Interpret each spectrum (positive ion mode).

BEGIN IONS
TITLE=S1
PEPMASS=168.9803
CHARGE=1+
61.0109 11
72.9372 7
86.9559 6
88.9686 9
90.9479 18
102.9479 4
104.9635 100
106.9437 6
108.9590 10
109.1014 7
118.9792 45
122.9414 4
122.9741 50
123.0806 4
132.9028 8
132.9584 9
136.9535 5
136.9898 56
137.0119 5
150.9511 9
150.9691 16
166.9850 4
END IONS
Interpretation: Assigned ions: 150.9691 C3H3O5S+, 122.9741 C2H3O4S+, 104.9635 C2HO3S+. Ion formula probably C3H5O6S+. (p = 0.79). RT 1.6 min.

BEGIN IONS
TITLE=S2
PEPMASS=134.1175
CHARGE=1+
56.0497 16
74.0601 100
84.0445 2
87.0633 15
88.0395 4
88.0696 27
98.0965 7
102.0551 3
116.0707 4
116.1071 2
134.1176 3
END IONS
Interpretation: Assigned ions: 98.0965 C6H12N+, 74.0601 C3H8NO+, 56.0497 C3H6N+. C6H16NO2+; most likely C6H15NO2 as [M+H]+. No structure assigned. (p = 0.99). RT 2.0 min.
Possible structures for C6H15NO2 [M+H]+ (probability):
CC(C)NC(C)C(O)O (in silico) 0.10
Diisopropanolamine, CC(O)CNCC(C)O 0.09
4-(2-hydroxyethylamino)butan-2-ol, CC(O)CCNCCO 0.03
none of these 0.78

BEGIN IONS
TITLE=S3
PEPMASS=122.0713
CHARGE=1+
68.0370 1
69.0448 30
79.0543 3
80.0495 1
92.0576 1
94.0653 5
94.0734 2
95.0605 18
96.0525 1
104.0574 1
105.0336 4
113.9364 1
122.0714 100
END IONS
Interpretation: Peaks explained: 95.0605 C5H7N2+, 69.0448 C3H5N2+. C6H8N3+; most likely C6H7N3 as [M+H]+. No structure assigned. (p = 0.91). RT 2.0 min.

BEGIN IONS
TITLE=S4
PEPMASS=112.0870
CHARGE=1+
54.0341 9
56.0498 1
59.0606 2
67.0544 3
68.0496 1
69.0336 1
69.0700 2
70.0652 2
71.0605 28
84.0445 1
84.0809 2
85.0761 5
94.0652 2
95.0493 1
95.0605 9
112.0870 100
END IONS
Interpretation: Ion formula C5H10N3+; adduct and structure open. (p = 1.00). RT 2.1 min.

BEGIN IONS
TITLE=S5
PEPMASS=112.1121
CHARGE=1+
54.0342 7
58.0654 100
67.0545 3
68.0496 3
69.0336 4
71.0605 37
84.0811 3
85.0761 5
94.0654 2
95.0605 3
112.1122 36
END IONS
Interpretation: Fragment formulas: 58.0654 C3H8N+, 54.0342 C3H4N+. Ion formula C7H14N+; adduct and structure open. (p = 0.91). RT 2.2 min.
Possible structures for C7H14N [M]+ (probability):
1,1-dimethyl-3,6-dihydro-2H-pyridin-1-ium, C[N+]1(C)CC=CCC1 0.41
C=CC1CC[N+]1(C)C (in silico) 0.03
none of these 0.56

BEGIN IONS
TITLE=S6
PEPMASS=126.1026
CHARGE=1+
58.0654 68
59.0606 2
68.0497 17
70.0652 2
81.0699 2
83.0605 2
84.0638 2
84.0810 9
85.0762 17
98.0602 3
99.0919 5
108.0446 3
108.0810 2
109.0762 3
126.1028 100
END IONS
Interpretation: Peaks explained: 85.0762 C4H9N2+, 84.0810 C5H10N+, 68.0497 C4H6N+, 58.0654 C3H8N+. C6H12N3+; most likely C6H11N3 as [M+H]+. No structure assigned. (p = 0.97). RT 2.3 min.
Possible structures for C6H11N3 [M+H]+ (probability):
3,5,6-trimethyl-2,5-dihydro-1,2,4-triazine, CC1=NC(C)C(C)=NN1 0.10
2,4,4-trimethyl-1H-1,3,5-triazine, CC1=NC(C)(C)N=CN1 0.07
5-ethyl-3-methyl-2,5-dihydro-1,2,4-triazine, CCC1C=NNC(C)=N1 0.03
2-methyl-4,6-dimethylidene-1,3,5-triazinane, C=C1NC(=C)NC(C)N1 0.03
none of these 0.77

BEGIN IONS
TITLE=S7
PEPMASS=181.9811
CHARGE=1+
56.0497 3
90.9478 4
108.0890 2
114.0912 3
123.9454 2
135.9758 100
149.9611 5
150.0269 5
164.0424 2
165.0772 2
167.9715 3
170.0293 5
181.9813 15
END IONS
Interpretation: C4H9BrNO2+; most likely C4H8BrNO2 as [M+H]+. No structure assigned. Likely class: Carboxylic acids and derivatives. (p = 0.94). RT 2.3 min.

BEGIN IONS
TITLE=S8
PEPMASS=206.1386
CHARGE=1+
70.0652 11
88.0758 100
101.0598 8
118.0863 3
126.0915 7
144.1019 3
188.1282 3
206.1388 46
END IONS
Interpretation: Fragments: 126.0915 C7H12NO+, 101.0598 C5H9O2+, 88.0758 C4H10NO+, 70.0652 C4H8N+. Ion formula C9H20NO4+; adduct and structure open. (p = 1.00). RT 2.5 min.

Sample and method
Acquired on: Q Exactive HF
Setting: river, Luxembourg monitoring
Material: river surface water
Extract: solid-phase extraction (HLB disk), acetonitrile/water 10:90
Method: LC-HRMS Q Exactive HF, positive mode
Dataset: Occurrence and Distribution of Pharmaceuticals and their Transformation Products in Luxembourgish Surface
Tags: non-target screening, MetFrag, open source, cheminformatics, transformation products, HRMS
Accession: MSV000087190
